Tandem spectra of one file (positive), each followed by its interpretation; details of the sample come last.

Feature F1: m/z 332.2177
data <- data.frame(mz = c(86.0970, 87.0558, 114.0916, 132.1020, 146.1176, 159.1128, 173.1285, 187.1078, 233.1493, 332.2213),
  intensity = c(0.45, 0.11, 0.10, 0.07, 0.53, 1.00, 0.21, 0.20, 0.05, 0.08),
  assignment = c("C5H12N+", "C3H7N2O+", "C6H12NO+", "C6H14NO2+", "C7H16NO2+", "C7H15N2O2+", "C8H17N2O2+", "C8H15N2O3+", "C10H21N2O4+ (loss of C5H9NO)", "C15H30N3O5+ precursor"))
-> Likely formula C15H29N3O5 ([M+H]+, ion C15H30N3O5+). (p = 0.99). tR 4.4 min.

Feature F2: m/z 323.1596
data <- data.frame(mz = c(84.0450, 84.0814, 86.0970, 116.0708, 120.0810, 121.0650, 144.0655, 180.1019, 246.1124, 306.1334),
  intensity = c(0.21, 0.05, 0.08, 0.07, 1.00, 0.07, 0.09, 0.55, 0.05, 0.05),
  assignment = c("C4H6NO+", "C5H10N+", "C5H12N+", "C5H10NO2+", "C8H10N+", "C8H9O+", "C6H10NO3+", "C10H14NO2+", "C14H16NO3+ (loss of C2H7NO2)", "C16H20NO5+ (loss of NH3)"))
-> Likely formula C16H22N2O5 ([M+H]+, ion C16H23N2O5+). Likely class: Carboxylic acids and derivatives. (p = 0.99). tR 4.5 min.
Candidates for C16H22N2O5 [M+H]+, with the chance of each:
- COC(=O)C(N)CCC(=O)NC(Cc1ccccc1)C(=O)OC (in silico) 19%
- other 81%

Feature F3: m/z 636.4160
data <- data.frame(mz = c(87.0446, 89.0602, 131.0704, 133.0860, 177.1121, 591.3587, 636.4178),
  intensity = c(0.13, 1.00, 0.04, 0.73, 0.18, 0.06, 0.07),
  assignment = c("C4H7O2+", "C4H9O2+", "C6H11O3+", NA, "C8H17O4+", "C26H55O14+ (loss of C2H7N)", "C28H62NO14+ precursor"))
-> Likely formula C28H58O14 ([M+NH4]+, ion C28H62NO14+). Likely class: Organooxygen compounds. (p = 0.94). tR 4.5 min.
Candidates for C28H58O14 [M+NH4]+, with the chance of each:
- CCOCCOCCOCCOCCOCCOCCOCCOCCOCCOCCOCCOCCOCCO 19%
- OCCOCCOCCOCCOCCOCCOCCCCOCCOCCOCCOCCOCCOCCO (in silico) 13%
- other 68%

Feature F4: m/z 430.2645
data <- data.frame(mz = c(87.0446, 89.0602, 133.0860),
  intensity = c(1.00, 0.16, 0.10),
  assignment = c("C4H7O2+", "C4H9O2+", NA))
-> Likely formula C18H36O10 ([M+NH4]+, ion C18H40NO10+). (p = 1.00). tR 4.6 min.
Candidates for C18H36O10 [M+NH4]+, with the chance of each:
- CC(=O)OCCOCCOCCOCCOCCOCCOCCOCCO (in silico) 19%
- OCCOCCOCCOC=COCCOCCOCCOCCOCCO 4%
- other 77%

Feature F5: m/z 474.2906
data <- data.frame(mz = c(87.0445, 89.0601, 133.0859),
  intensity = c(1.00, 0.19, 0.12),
  assignment = c("C4H7O2+", "C4H9O2+", NA))
-> Likely formula C20H40O11 ([M+NH4]+, ion C20H44NO11+). Likely class: Organooxygen compounds. (p = 1.00). tR 4.7 min.
Candidates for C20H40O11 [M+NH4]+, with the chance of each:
- CC(=O)OCCOCCOCCOCCOCCOCCOCCOCCOCCO (in silico) 23%
- other 77%

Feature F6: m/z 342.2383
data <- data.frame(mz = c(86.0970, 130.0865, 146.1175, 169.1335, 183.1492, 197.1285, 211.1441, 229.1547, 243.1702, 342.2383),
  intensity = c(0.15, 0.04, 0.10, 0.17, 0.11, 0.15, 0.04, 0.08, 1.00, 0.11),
  assignment = c("C5H12N+", "C6H12NO2+", "C7H16NO2+", "C9H17N2O+", "C10H19N2O+", "C10H17N2O2+", "C11H19N2O2+", "C11H21N2O3+", "C12H23N2O3+ (loss of C5H9NO)", "C17H32N3O4+ precursor"))
-> Likely formula C17H31N3O4 ([M+H]+, ion C17H32N3O4+). (p = 0.99). tR 4.7 min.

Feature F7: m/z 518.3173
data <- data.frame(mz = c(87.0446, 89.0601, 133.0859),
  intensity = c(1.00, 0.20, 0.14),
  assignment = c("C4H7O2+", "C4H9O2+", NA))
-> Likely formula C22H44O12 ([M+NH4]+, ion C22H48NO12+). Likely class: Carboxylic acids and derivatives. (p = 1.00). tR 4.8 min.
Candidates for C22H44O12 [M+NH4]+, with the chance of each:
- CC(=O)OCCOCCOCCOCCOCCOCCOCCOCCOCCOCCO (in silico) 21%
- COC(=O)CCOCCOCCOCCOCCOCCOCCOCCOCCOCCO 3%
- other 76%

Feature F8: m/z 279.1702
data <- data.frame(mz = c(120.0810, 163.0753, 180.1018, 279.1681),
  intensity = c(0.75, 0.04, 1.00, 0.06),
  assignment = c("C8H10N+", "C10H11O2+", "C10H14NO2+ (loss of C5H9NO)", "C15H23N2O3+ precursor"))
-> Likely formula C15H22N2O3 ([M+H]+, ion C15H23N2O3+). Likely class: Carboxylic acids and derivatives. (p = 0.97). tR 4.9 min.
Candidates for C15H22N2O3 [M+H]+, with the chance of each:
- COC(=O)C(Cc1ccccc1)NC(=O)C(N)C(C)C 19%
- other 81%

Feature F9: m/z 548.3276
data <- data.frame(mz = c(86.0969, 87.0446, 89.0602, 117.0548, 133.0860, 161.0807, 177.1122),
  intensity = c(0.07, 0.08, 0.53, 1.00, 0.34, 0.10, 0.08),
  assignment = c(NA, "C4H7O2+", "C4H9O2+", "C5H9O3+", NA, "C7H13O4+", "C8H17O4+"))
-> Ion formula C23H50NO13+; adduct and structure open. Likely class: Carboxylic acids and derivatives. (p = 1.00). tR 4.9 min.

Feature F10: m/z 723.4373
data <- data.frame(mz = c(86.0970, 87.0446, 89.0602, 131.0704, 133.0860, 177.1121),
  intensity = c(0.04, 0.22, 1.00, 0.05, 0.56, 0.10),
  assignment = c(NA, "C4H7O2+", "C4H9O2+", "C6H11O3+", NA, "C8H17O4+"))
-> HO-PEG16-OH, OCCOCCOCCOCCOCCOCCOCCOCCOCCOCCOCCOCCOCCOCCOCCOCCO; C32H66O17, [M+H]+. No standard was run. Likely class: Organooxygen compounds. (p = 0.95). tR 5.0 min.
Candidates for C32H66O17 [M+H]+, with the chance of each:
- HO-PEG16-OH, OCCOCCOCCOCCOCCOCCOCCOCCOCCOCCOCCOCCOCCOCCOCCOCCO 95%
- other 5%

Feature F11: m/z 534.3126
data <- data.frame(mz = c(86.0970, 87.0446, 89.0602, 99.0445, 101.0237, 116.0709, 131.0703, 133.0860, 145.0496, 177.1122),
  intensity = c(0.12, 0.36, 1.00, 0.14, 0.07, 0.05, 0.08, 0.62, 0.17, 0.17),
  assignment = c("C5H12N+", "C4H7O2+", "C4H9O2+", "C5H7O2+", "C4H5O3+", "C5H10NO2+", "C6H11O3+", NA, "C6H9O4+", "C8H17O4+"))
-> Ion formula C23H44N5O9+; adduct and structure open. Another ion of the same compound would help confirm this. (p = 0.91). tR 5.0 min.

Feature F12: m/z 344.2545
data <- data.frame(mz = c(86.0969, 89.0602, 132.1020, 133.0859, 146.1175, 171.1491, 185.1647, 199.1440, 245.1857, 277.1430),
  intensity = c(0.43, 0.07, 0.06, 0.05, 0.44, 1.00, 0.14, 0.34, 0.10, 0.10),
  assignment = c("C5H12N+", NA, "C6H14NO2+", NA, "C7H16NO2+", "C9H19N2O+", "C10H21N2O+", "C10H19N2O2+", "C12H25N2O3+ (loss of C5H9NO)", NA))
-> Likely formula C17H33N3O4 ([M+H]+, ion C17H34N3O4+). Likely class: Polypeptides. (p = 0.97). tR 5.1 min.

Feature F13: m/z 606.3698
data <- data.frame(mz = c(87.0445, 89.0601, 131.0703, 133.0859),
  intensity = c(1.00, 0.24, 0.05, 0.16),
  assignment = c("C4H7O2+", "C4H9O2+", "C6H11O3+", NA))
-> Likely formula C26H52O14 ([M+NH4]+, ion C26H56NO14+). Likely class: Carboxylic acids and derivatives. (p = 1.00). tR 5.2 min.
Candidates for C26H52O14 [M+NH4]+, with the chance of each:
- CC(=O)OCCOCCOCCOCCOCCOCCOCCOCCOCCOCCOCCOCCO (in silico) 23%
- other 77%

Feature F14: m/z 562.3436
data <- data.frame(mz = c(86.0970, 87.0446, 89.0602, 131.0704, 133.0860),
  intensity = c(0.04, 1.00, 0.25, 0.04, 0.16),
  assignment = c(NA, "C4H7O2+", "C4H9O2+", "C6H11O3+", NA))
-> Likely formula C24H48O13 ([M+NH4]+, ion C24H52NO13+). Likely class: Organooxygen compounds. (p = 0.99). tR 5.2 min.
Candidates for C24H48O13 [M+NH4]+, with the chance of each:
- CC(=O)OCCOCCOCCOCCOCCOCCOCCOCCOCCOCCOCCO (in silico) 22%
- other 78%

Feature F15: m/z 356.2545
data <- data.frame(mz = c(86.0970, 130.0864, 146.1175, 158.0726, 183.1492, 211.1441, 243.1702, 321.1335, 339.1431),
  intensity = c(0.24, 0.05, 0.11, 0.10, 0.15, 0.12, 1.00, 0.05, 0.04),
  assignment = c("C5H12N+", "C6H12NO2+", "C7H16NO2+", "C11H10O+•", "C10H19N2O+", "C11H19N2O2+", "C12H23N2O3+", NA, NA))
-> Likely formula C18H33N3O4 ([M+H]+, ion C18H34N3O4+). (p = 0.99). tR 5.3 min.

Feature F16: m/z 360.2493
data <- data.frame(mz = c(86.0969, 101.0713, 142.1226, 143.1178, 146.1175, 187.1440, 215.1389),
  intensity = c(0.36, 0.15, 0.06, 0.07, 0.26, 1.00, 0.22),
  assignment = c("C5H12N+", "C4H9N2O+", "C8H16NO+", "C7H15N2O+", "C7H16NO2+", "C9H19N2O2+", "C10H19N2O3+"))
-> Likely formula C17H33N3O5 ([M+H]+, ion C17H34N3O5+). Likely class: Polypeptides. (p = 0.98). tR 5.3 min.

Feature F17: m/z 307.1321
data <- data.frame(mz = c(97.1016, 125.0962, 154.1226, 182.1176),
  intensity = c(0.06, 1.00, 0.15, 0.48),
  assignment = c("C7H13+", "C8H13O+", "C9H16NO+", "C10H16NO2+"))
-> Likely formula C12H22N2O5S ([M+H]+, ion C12H23N2O5S+). Likely class: Carboxylic acids and derivatives. (p = 0.98). tR 5.3 min.
Candidates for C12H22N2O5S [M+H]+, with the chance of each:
- CCCCCC=CC(=O)NCC(=O)NCCS(=O)(=O)O (in silico) 18%
- other 82%

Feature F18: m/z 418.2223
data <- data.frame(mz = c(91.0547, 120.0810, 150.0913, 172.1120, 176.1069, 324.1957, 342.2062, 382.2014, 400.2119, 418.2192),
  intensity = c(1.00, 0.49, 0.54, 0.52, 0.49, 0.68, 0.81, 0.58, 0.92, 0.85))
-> No annotation. tR 5.3 min.

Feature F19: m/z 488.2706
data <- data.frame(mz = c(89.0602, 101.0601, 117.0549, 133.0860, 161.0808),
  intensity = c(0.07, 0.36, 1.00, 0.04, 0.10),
  assignment = c("C4H9O2+", "C5H9O2+", "C5H9O3+", NA, "C7H13O4+"))
-> Likely formula C20H38O12 ([M+NH4]+, ion C20H42NO12+). Likely class: Carboxylic acids and derivatives. (p = 0.95). tR 5.4 min.
Candidates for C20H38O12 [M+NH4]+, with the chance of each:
- COC(=O)COCCOCCOCCOCCOCCOCCOCCOCC(=O)OC 30%
- O=C(O)CCOCCOCCOCCOCCOCCOCCOCCOCCC(=O)O 23%
- other 47%

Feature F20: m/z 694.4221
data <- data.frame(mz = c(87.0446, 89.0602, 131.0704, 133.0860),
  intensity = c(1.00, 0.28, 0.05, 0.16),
  assignment = c("C4H7O2+", "C4H9O2+", "C6H11O3+", NA))
-> Likely formula C30H60O16 ([M+NH4]+, ion C30H64NO16+). Likely class: Organooxygen compounds. (p = 0.98). tR 5.5 min.
Candidates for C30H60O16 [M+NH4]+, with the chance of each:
- CC(=O)OCCOCCOCCOCCOCCOCCOCCOCCOCCOCCOCCOCCOCCOCCO (in silico) 18%
- other 82%

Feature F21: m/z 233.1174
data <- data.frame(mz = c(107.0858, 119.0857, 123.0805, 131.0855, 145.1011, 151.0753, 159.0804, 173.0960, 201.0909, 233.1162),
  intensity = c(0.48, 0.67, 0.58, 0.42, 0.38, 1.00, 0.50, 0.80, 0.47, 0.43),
  assignment = c("C8H11+", "C9H11+", NA, "C10H11+", "C11H13+ (loss of C3H4O3)", "C9H11O2+ (loss of C5H6O)", "C11H11O+ (loss of C3H6O2)", "C12H13O+ (loss of C2H4O2)", "C13H13O2+ (loss of CH4O)", "C14H17O3+ precursor"))
-> Ion formula C14H17O3+; adduct and structure open. (p = 0.99). tR 5.5 min.

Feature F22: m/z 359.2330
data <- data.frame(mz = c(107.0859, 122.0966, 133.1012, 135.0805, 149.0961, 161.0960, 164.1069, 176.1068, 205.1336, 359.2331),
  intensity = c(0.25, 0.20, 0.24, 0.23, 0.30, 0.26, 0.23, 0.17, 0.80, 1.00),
  assignment = c("C8H11+", "C8H12N+", NA, "C9H11O+", "C10H13O+", "C11H13O+", "C10H14NO+", "C11H14NO+", "C12H17N2O+", "C21H31N2O3+ precursor"))
-> Likely formula C21H30N2O3 ([M+H]+, ion C21H31N2O3+). (p = 0.82). tR 5.5 min.

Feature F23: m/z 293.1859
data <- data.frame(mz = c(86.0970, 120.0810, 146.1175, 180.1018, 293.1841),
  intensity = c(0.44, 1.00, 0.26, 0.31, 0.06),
  assignment = c("C5H12N+", "C8H10N+", "C7H16NO2+", "C10H14NO2+", "C16H25N2O3+ precursor"))
-> Likely formula C16H24N2O3 ([M+H]+, ion C16H25N2O3+). Likely class: Carboxylic acids and derivatives. (p = 0.99). tR 5.6 min.
Candidates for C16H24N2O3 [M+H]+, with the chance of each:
- COC(=O)C(CC(C)C)NC(=O)C(N)Cc1ccccc1 46%
- COC(=O)C(Cc1ccccc1)NC(=O)C(N)CC(C)C 7%
- CCC(C)C(NC(=O)C(N)Cc1ccccc1)C(=O)OC (in silico) 3%
- other 44%

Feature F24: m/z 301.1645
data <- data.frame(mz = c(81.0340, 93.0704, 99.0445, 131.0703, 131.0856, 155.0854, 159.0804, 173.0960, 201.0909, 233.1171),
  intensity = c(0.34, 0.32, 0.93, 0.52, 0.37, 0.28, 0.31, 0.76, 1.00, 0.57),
  assignment = c("C5H5O+", "C7H9+", "C5H7O2+", "C6H11O3+", "C10H11+", "C12H11+", "C11H11O+", "C12H13O+", "C13H13O2+", "C14H17O3+ (loss of CH8O3)"))
-> Likely formula C15H24O6 ([M+H]+, ion C15H25O6+). (p = 0.77). tR 5.6 min.

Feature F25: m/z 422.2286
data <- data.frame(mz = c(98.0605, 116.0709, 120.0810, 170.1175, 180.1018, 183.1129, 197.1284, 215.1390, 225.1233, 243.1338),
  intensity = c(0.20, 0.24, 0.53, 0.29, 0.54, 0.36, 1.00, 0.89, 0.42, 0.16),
  assignment = c("C5H8NO+", "C5H10NO2+", "C8H10N+", "C9H16NO2+", "C10H14NO2+", "C9H15N2O2+", "C10H17N2O2+", "C10H19N2O3+", "C11H17N2O3+", "C11H19N2O4+"))
-> Likely formula C21H31N3O6 ([M+H]+, ion C21H32N3O6+). Likely class: Polypeptides. (p = 0.98). tR 5.6 min.

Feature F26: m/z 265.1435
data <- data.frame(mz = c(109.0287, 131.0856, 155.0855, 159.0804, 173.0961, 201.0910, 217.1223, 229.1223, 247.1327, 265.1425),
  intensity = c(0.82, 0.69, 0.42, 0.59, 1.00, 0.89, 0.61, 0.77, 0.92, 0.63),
  assignment = c("C6H5O2+", "C10H11+", "C12H11+", "C11H11O+", "C12H13O+ (loss of C3H8O3)", "C13H13O2+ (loss of C2H8O2)", "C14H17O2+ (loss of CH4O2)", "C15H17O2+ (loss of 2 H2O)", "C15H19O3+ (loss of H2O)", "C15H21O4+ precursor"))
-> Ion formula C15H21O4+; adduct and structure open. (p = 1.00). tR 5.6 min.

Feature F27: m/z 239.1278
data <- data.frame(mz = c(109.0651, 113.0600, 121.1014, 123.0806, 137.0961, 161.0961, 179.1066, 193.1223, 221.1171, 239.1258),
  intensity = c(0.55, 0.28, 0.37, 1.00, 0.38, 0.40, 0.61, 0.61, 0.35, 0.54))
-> No annotation. tR 5.6 min.

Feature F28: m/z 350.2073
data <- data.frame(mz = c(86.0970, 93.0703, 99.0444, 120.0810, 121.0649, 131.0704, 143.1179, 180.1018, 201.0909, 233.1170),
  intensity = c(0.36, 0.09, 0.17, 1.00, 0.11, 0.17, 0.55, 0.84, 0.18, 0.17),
  assignment = c("C5H12N+", "C7H9+", "C5H7O2+", "C8H10N+", "C8H9O+", "C6H11O3+", "C7H15N2O+", "C10H14NO2+", "C13H13O2+", "C14H17O3+"))
-> Likely formula C18H27N3O4 ([M+H]+, ion C18H28N3O4+). (p = 0.98). tR 5.6 min.

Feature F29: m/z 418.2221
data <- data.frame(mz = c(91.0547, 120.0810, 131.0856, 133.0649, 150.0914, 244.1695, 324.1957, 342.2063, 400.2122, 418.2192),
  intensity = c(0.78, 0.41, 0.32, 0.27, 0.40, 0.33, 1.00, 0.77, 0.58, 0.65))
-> No annotation. tR 5.7 min.

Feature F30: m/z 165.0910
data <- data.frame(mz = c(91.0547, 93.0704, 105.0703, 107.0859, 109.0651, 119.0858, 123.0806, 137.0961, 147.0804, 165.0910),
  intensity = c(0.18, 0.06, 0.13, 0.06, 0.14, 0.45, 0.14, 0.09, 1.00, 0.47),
  assignment = c("C7H7+ (loss of C3H6O2)", "C7H9+ (loss of C3H4O2)", "C8H9+ (loss of C2H4O2)", "C8H11+ (loss of C2H2O2)", "C7H9O+ (loss of C3H4O)", "C9H11+ (loss of CH2O2)", NA, "C9H13O+ (loss of CO)", "C10H11O+ (loss of H2O)", "C10H13O2+ precursor"))
-> Ion formula C10H13O2+; adduct and structure open. (p = 1.00). tR 5.7 min.

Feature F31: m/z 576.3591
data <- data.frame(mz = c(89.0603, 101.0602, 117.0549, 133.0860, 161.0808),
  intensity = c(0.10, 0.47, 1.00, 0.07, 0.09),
  assignment = c("C4H9O2+", "C5H9O2+", "C5H9O3+", NA, "C7H13O4+"))
-> Likely formula C25H50O13 ([M+NH4]+, ion C25H54NO13+). (p = 0.98). tR 5.7 min.
Candidates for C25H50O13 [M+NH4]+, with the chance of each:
- CCOC(=O)CCOCCOCCOCCOCCOCCOCCOCCOCCOCCOCCO 46%
- CCOCCOCCOCCOCCOCCOCCOCCOCCOCCOCCOCC(=O)OC 11%
- other 43%

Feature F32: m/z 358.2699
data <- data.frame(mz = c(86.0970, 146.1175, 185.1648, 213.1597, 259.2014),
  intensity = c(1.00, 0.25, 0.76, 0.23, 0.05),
  assignment = c("C5H12N+", "C7H16NO2+", "C10H21N2O+", "C11H21N2O2+", "C13H27N2O3+ (loss of C5H9NO)"))
-> Likely formula C18H35N3O4 ([M+H]+, ion C18H36N3O4+). Likely class: Polypeptides. (p = 0.97). tR 5.7 min.

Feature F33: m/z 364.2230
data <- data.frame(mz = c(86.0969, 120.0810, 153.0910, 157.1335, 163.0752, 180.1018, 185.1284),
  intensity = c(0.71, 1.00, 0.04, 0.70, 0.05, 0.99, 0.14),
  assignment = c("C5H12N+", "C8H10N+", "C9H13O2+", "C8H17N2O+", "C10H11O2+", "C10H14NO2+", "C9H17N2O2+"))
-> Likely formula C19H29N3O4 ([M+H]+, ion C19H30N3O4+). (p = 1.00). tR 5.7 min.
Candidates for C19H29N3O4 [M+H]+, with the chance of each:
- COC(=O)C(Cc1ccccc1)NC(=O)C(C)NC(=O)C(N)CC(C)C (in silico) 14%
- COC(=O)C(Cc1ccccc1)NC(=O)C(CC(C)C)NC(=O)C(C)N (in silico) 4%
- other 82%

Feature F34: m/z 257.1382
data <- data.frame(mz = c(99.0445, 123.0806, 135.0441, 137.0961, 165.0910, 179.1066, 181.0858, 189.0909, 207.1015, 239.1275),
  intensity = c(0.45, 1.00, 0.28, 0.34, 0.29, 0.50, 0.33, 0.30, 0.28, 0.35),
  assignment = c("C5H7O2+", NA, "C8H7O2+", "C9H13O+", "C10H13O2+ (loss of C3H8O3)", "C11H15O2+ (loss of C2H6O3)", "C10H13O3+ (loss of C3H8O2)", "C12H13O2+ (loss of CH8O3)", "C12H15O3+ (loss of CH6O2)", "C13H19O4+ (loss of H2O)"))
-> Ion formula C13H21O5+; adduct and structure open. (p = 1.00). tR 5.7 min.

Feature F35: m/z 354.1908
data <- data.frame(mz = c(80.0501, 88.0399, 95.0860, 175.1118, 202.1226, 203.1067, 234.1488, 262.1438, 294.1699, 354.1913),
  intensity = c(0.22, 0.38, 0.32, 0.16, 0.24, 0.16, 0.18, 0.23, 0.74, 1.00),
  assignment = c("C5H6N+", "C3H6NO2+", "C7H11+", "C12H15O+", "C13H16NO+", "C13H15O2+", "C14H20NO2+", "C15H20NO3+ (loss of C3H8O3)", "C16H24NO4+ (loss of C2H4O2)", "C18H28NO6+ precursor"))
-> Ion formula C18H28NO6+; adduct and structure open. (p = 0.99). tR 5.8 min.

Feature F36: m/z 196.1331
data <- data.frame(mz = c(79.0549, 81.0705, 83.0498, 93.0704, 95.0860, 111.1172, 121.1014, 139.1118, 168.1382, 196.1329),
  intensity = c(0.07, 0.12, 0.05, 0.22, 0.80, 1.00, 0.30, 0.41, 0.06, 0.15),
  assignment = c("C6H7+", "C6H9+", "C5H7O+", "C7H9+", "C7H11+", "C8H15+ (loss of C3H3NO2)", NA, "C9H15O+ (loss of C2H3NO)", "C10H18NO+ (loss of CO)", "C11H18NO2+ precursor"))
-> Ion formula C11H18NO2+; adduct and structure open. (p = 0.96). tR 5.8 min.

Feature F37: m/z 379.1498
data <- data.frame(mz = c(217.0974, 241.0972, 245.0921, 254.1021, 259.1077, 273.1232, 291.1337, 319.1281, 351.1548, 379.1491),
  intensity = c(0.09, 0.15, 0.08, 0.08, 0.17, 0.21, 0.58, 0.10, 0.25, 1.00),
  assignment = c("C12H13N2O2+", "C14H13N2O2+", "C13H13N2O3+", "C12H16NO5+", "C14H15N2O3+", "C15H17N2O3+", "C15H19N2O4+ (loss of C3H4O3)", NA, "C17H23N2O6+ (loss of CO)", "C18H23N2O7+ precursor"))
-> Ion formula probably C18H23N2O7+. (p = 0.89). tR 5.8 min.

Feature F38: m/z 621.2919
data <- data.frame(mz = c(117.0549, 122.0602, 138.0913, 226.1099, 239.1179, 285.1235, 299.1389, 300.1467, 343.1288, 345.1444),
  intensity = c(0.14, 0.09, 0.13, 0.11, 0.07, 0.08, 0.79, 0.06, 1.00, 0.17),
  assignment = c("C5H9O3+", "C7H8NO+", "C8H12NO+", "C14H14N2O+•", "C15H15N2O+", "C16H17N2O3+", "C17H19N2O3+", NA, "C18H19N2O5+", "C18H21N2O5+"))
-> Likely formula C33H40N4O8 ([M+H]+, ion C33H41N4O8+). Likely class: Tetrapyrroles and derivatives. (p = 0.96). tR 5.9 min.
Candidates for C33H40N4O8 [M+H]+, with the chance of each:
- C=CC1=C(C)C(=O)NC1(O)Cc1[nH]c(Cc2[nH]c3c(c2C)C(=O)CC3=C2NC(C(=O)O)C(C)C2CCC(=O)O)c(CC)c1CO 16%
- C=CC1=C(C)C(=O)NC1(O)Cc1[nH]c(Cc2[nH]c3c(c2C)C(=O)CC3=C2NC(CC(=O)O)C(C)C2CC(=O)O)c(CC)c1CO 4%
- other 80%

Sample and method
Source given for the study: environmental samples
Acquired on: Q Exactive
Extract: PPL solid-phase extraction
Material: seawater dissolved organic matter
Method: positive mode
Data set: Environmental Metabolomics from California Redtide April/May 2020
